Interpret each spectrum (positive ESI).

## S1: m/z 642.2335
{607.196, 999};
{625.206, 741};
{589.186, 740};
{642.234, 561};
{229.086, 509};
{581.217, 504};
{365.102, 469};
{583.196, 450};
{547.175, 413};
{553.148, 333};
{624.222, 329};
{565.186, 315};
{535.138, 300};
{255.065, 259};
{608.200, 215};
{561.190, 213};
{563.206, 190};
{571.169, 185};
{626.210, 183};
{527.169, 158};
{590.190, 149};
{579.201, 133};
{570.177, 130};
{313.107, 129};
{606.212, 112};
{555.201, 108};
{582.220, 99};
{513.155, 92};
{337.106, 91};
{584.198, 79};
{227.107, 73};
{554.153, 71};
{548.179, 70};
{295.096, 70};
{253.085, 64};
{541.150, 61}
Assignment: The ion is best explained as C29H33FN7O9+. Eluted at 394 s.
Peak formulas, by exact mass: 642.234 precursor; 625.206 C29H30FN6O9+ loss of NH3; 624.222 C29H31FN7O8+ loss of H2O; 607.196 C29H28FN6O8+ loss of H2O + NH3; 606.212 C29H29FN7O7+ loss of 2 H2O; 589.186 C29H26FN6O7+ loss of 2 H2O + NH3; 581.217 C28H30FN6O7+ loss of CH3NO2; 579.201 C28H28FN6O7+ loss of CH5NO2; 571.169 C26H26FN5O9+•; 570.177 C27H27FN4O9+•; 563.206 C28H28FN6O6+ loss of CH5NO3; 561.190 C28H26FN6O6+ loss of CH7NO3; 553.148 C25H22FN6O8+ loss of C4H11NO; 547.175 C27H24FN6O6+ loss of C2H9NO3; 535.138 C27H22FN3O8+•; 253.085 C16H13O3+

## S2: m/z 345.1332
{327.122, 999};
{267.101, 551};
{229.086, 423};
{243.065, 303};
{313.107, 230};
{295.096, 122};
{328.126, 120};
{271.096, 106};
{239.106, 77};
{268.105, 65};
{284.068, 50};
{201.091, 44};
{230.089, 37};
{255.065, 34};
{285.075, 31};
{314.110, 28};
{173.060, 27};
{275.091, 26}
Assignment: Likely formula C19H20O6 ([M+H]+, ion C19H21O6+). Confidence 0.93. Eluted at 360 s.
Peak formulas, by exact mass: 327.122 C19H19O5+ loss of H2O; 313.107 C18H17O5+ loss of CH4O; 295.096 C18H15O4+ loss of CH6O2; 271.096 C16H15O4+ loss of C3H6O2; 267.101 C17H15O3+ loss of C2H6O3; 243.065 C14H11O4+; 239.106 C16H15O2+; 229.086 C14H13O3+; 201.091 C13H13O2+

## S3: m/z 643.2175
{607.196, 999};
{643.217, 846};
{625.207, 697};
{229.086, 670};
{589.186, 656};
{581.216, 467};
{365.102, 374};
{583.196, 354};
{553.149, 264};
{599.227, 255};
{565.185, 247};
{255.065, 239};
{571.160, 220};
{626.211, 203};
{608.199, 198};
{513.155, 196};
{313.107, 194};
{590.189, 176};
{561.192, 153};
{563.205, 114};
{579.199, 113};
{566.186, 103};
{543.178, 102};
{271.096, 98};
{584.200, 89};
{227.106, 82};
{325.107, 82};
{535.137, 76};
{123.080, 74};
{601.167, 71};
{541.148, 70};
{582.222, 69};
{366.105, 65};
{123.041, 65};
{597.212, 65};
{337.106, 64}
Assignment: Likely formula C36H34O11 ([M+H]+, ion C36H35O11+). Confidence 0.94. Eluted at 391 s.
Peak formulas, by exact mass: 643.217 precursor; 625.207 C36H33O10+ loss of H2O; 607.196 C36H31O9+ loss of 2 H2O; 601.167 C33H29O11+ loss of C3H6; 599.227 C35H35O9+ loss of CO2; 597.212 C35H33O9+ loss of CH2O2; 589.186 C36H29O8+ loss of 3 H2O; 583.196 C34H31O9+ loss of C2H4O2; 581.216 C35H33O8+ loss of CH2O3; 579.199 C35H31O8+ loss of CH2O2 + H2O; 571.160 C32H27O10+ loss of C4H8O; 565.185 C34H29O8+ loss of C2H6O3; 563.205 C35H31O7+ loss of CH4O4; 561.192 C35H29O7+ loss of CH6O4; 553.149 C32H25O9+ loss of C4H10O2; 543.178 C35H27O6+; 541.148 C31H25O9+; 513.155 C30H25O8+; 365.102 C21H17O6+; 337.106 C20H17O5+; 325.107 C19H17O5+; 313.107 C18H17O5+; 271.096 C16H15O4+; 255.065 C15H11O4+; 229.086 C14H13O3+; 227.106 C15H15O2+; 123.080 C8H11O+

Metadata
Source: Streptomyces sp.
Acquired on: Q Exactive
Study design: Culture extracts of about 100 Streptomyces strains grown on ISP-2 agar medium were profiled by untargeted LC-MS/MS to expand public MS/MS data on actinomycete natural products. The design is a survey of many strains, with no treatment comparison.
Material: culture extract
Method: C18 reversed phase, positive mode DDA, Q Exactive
Medium: ISP-2 agar
Time: 14 days
Extract: methanol
Project: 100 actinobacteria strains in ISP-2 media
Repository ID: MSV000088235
